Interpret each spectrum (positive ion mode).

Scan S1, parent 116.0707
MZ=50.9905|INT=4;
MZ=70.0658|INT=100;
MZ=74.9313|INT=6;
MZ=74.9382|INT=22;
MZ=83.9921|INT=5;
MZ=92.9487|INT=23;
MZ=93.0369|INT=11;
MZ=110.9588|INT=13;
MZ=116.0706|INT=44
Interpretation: Composition C5H10NO2+; not identified further. May be an in-source fragment. Confidence 0.99. Elutes at 6.9 min.
Peak assignments: m/z 116.0706 C5H10NO2+ (precursor) | m/z 70.0658 C4H8N+ (CH2O2 lost)

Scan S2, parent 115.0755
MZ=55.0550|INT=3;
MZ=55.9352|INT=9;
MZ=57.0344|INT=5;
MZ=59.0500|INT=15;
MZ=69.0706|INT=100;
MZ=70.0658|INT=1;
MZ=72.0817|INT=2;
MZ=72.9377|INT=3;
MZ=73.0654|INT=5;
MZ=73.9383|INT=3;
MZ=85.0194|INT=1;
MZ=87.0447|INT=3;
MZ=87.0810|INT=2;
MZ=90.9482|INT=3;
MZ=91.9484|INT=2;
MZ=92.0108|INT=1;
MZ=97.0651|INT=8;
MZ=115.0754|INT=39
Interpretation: Likely formula C6H10O2 ([M+H]+, ion C6H11O2+). Class: Lactones. Confidence 0.98. Elutes at 7.1 min.
Ranked candidates for C6H10O2 [M+H]+: Caprolactone, O=C1CCCCCO1: 35% | something else: 65%
Peak assignments: m/z 115.0754 C6H11O2+ (precursor) | m/z 97.0651 C6H9O+ (H2O lost) | m/z 73.0654 C4H9O+ (C2H2O lost) | m/z 69.0706 C5H9+ (CH2O2 lost) | m/z 59.0500 C3H7O+ (C3H4O lost) | m/z 57.0344 C3H5O+ (C3H6O lost)

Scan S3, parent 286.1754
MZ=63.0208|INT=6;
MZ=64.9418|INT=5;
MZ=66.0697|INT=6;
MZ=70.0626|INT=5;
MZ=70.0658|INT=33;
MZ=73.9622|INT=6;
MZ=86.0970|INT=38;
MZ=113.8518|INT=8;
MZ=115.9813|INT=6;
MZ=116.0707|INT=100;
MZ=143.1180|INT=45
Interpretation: Likely formula C13H23N3O4 ([M+H]+, ion C13H24N3O4+). Class: Carboxylic acids and derivatives. Confidence 0.95. Elutes at 7.2 min.
Ranked candidates for C13H23N3O4 [M+H]+: Gly-Ile-Pro, CCC(C)C(NC(=O)CN)C(=O)N1CCCC1C(=O)O: 46% | Gly-Leu-Pro, CC(C)CC(NC(=O)CN)C(=O)N1CCCC1C(=O)O: 4% | something else: 50%
Peak assignments: m/z 143.1180 C7H15N2O+ (C6H9NO3 lost) | m/z 116.0707 C5H10NO2+ (C8H14N2O2 lost) | m/z 86.0970 C5H12N+ | m/z 70.0658 C4H8N+

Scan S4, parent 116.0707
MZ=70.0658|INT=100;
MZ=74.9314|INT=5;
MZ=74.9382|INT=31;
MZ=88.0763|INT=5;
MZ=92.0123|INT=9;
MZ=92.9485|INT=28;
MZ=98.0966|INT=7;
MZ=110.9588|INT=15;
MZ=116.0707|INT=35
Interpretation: C5H9NO2, seen as [M+H]+; assigned to Proline, O=C(O)C1CCCN1. Confidence 0.95. Elutes at 7.3 min.
Ranked candidates for C5H9NO2 [M+H]+: Proline, O=C(O)C1CCCN1: 95% | something else: 5%
Peak assignments: m/z 116.0707 C5H10NO2+ (precursor) | m/z 88.0763 C4H10NO+ (CO lost) | m/z 70.0658 C4H8N+ pyrrolinium (proline/pyrrolidine immonium)

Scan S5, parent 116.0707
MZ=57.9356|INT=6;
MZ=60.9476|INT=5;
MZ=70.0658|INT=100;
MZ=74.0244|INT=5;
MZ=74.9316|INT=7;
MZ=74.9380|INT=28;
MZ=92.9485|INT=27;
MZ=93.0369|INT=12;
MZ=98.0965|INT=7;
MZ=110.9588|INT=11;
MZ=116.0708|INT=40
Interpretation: C5H9NO2, seen as [M+H]+; assigned to Proline, O=C(O)C1CCCN1. Class: Carboxylic acids and derivatives. Confidence 0.96. Elutes at 7.5 min.
Ranked candidates for C5H9NO2 [M+H]+: Proline, O=C(O)C1CCCN1: 96% | something else: 4%
Peak assignments: m/z 116.0708 C5H10NO2+ (precursor) | m/z 74.0244 C2H4NO2+ (C3H6 lost) | m/z 70.0658 C4H8N+ pyrrolinium (proline/pyrrolidine immonium)

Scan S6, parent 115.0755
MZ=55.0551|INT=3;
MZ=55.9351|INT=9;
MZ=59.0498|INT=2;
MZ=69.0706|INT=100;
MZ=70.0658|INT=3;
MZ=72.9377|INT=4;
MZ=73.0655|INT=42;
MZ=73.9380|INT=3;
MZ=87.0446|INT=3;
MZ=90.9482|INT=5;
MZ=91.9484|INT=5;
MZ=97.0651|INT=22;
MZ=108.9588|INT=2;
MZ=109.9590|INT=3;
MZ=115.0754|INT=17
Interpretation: Likely formula C6H10O2 ([M+H]+, ion C6H11O2+). Confidence 0.98. Elutes at 7.5 min.
Ranked candidates for C6H10O2 [M+H]+: Caprolactone, O=C1CCCCCO1: 35% | something else: 65%
Peak assignments: m/z 115.0754 C6H11O2+ (precursor) | m/z 97.0651 C6H9O+ (H2O lost) | m/z 73.0655 C4H9O+ (C2H2O lost) | m/z 69.0706 C5H9+ (CH2O2 lost)

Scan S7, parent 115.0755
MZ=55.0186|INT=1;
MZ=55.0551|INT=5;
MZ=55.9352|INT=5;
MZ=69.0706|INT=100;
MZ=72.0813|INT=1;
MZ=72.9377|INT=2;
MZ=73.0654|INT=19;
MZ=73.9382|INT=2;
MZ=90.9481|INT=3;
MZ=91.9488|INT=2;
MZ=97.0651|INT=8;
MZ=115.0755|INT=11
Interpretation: Likely formula C6H10O2 ([M+H]+, ion C6H11O2+). Confidence 0.94. Elutes at 7.7 min.
Ranked candidates for C6H10O2 [M+H]+: Caprolactone, O=C1CCCCCO1: 38% | 5-Hexanolide, CC1CCCC(=O)O1: 7% | Gamma-Caprolactone, CCC1CCC(=O)O1: 5% | something else: 50%
Peak assignments: m/z 115.0755 C6H11O2+ (precursor) | m/z 97.0651 C6H9O+ (H2O lost) | m/z 73.0654 C4H9O+ (C2H2O lost) | m/z 69.0706 C5H9+ (CH2O2 lost) | m/z 55.0551 C4H7+ (C2H4O2 lost)

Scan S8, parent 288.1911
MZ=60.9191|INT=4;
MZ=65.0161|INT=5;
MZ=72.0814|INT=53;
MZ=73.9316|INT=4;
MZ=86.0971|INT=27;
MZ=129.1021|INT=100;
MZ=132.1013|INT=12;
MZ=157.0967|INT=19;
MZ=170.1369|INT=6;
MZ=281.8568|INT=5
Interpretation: Likely formula C13H25N3O4 ([M+H]+, ion C13H26N3O4+). Confidence 0.98. Elutes at 7.8 min.
Ranked candidates for C13H25N3O4 [M+H]+: Gly-Val-Leu, CC(C)CC(NC(=O)C(NC(=O)CN)C(C)C)C(=O)O: 32% | Gly-Val-Ile, CCC(C)C(NC(=O)C(NC(=O)CN)C(C)C)C(=O)O: 7% | something else: 61%
Peak assignments: m/z 157.0967 C7H13N2O2+ (C6H13NO2 lost) | m/z 132.1013 C6H14NO2+ (C7H12N2O2 lost) | m/z 129.1021 C6H13N2O+ (C7H13NO3 lost) | m/z 86.0971 C5H12N+ | m/z 72.0814 C4H10N+

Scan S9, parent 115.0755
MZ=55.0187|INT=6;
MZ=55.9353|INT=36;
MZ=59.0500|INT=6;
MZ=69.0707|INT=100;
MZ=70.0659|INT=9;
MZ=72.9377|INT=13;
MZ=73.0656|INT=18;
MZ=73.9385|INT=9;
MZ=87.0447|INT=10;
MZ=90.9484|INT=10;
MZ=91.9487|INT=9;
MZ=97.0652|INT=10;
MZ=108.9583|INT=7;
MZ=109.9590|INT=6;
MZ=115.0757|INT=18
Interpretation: Likely formula C6H10O2 ([M+H]+, ion C6H11O2+). Confidence 0.98. Elutes at 7.9 min.
Ranked candidates for C6H10O2 [M+H]+: Caprolactone, O=C1CCCCCO1: 35% | something else: 65%
Peak assignments: m/z 115.0757 C6H11O2+ (precursor) | m/z 97.0652 C6H9O+ (H2O lost) | m/z 87.0447 C4H7O2+ (C2H4 lost) | m/z 73.0656 C4H9O+ (C2H2O lost) | m/z 69.0707 C5H9+ (CH2O2 lost) | m/z 59.0500 C3H7O+ (C3H4O lost) | m/z 55.0187 C3H3O+ (C3H8O lost)

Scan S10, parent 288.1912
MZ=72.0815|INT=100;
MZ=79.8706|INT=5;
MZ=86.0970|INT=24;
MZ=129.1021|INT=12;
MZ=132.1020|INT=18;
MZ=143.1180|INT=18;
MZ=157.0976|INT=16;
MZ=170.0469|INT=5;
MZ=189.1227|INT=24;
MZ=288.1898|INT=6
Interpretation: Likely formula C13H25N3O4 ([M+H]+, ion C13H26N3O4+). Class: Polypeptides. Confidence 0.99. Elutes at 7.9 min.
Ranked candidates for C13H25N3O4 [M+H]+: Val-Gly-Ile, CCC(C)C(NC(=O)CNC(=O)C(N)C(C)C)C(=O)O: 36% | Val-Gly-Leu, CC(C)CC(NC(=O)CNC(=O)C(N)C(C)C)C(=O)O: 9% | something else: 55%
Peak assignments: m/z 288.1898 C13H26N3O4+ (precursor) | m/z 157.0976 C7H13N2O2+ (C6H13NO2 lost) | m/z 143.1180 C7H15N2O+ (C6H11NO3 lost) | m/z 132.1020 C6H14NO2+ (C7H12N2O2 lost) | m/z 129.1021 C6H13N2O+ (C7H13NO3 lost) | m/z 86.0970 C5H12N+ | m/z 72.0815 C4H10N+

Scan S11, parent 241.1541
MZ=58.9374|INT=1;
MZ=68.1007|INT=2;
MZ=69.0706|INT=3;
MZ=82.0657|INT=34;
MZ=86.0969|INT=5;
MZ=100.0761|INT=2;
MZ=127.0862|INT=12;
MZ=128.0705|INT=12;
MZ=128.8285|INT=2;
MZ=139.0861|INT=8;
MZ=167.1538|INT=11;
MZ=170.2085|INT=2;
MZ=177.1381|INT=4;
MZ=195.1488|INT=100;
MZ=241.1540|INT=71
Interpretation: Likely formula C12H20N2O3 ([M+H]+, ion C12H21N2O3+). Class: Carboxylic acids and derivatives. Confidence 0.95. Elutes at 8.1 min.
Ranked candidates for C12H20N2O3 [M+H]+: CCC(C)C(NC(=O)C1=NCCCC1)C(=O)O (in silico): 13% | CC(C)CC(NC(=O)C1=NCCCC1)C(=O)O (in silico): 5% | CCC(C)C(NC(=O)C(C)=C1CNC1)C(=O)O: 3% | something else: 79%
Peak assignments: m/z 241.1540 C12H21N2O3+ (precursor) | m/z 195.1488 C11H19N2O+ (CH2O2 lost) | m/z 177.1381 C11H17N2+ (CH2O2 + H2O lost) | m/z 167.1538 C10H19N2+ (C2H2O3 lost) | m/z 139.0861 C7H11N2O+ (C5H10O2 lost) | m/z 128.0705 C6H10NO2+ (C6H11NO lost) | m/z 127.0862 C6H11N2O+ (C6H10O2 lost) | m/z 86.0969 C5H12N+ (C7H9NO3 lost) | m/z 82.0657 C5H8N+ (C7H13NO3 lost)

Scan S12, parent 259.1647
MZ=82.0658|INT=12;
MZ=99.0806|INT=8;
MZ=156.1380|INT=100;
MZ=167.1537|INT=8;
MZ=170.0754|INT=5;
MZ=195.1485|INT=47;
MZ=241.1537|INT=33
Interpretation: Composition C12H23N2O4+; not identified further. Another ion of the same compound would help confirm this. Confidence 0.98. Elutes at 8.1 min.
Peak assignments: m/z 167.1537 C10H19N2+ (C2H4O4 lost) | m/z 156.1380 C9H18NO+ (C3H5NO3 lost) | m/z 99.0806 C6H11O+ (C6H12N2O3 lost) | m/z 82.0658 C5H8N+ (C7H15NO4 lost)

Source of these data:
Acquired on: Q Exactive
Material: sewage sludge
Method: iterative inclusion list acquisition
Study: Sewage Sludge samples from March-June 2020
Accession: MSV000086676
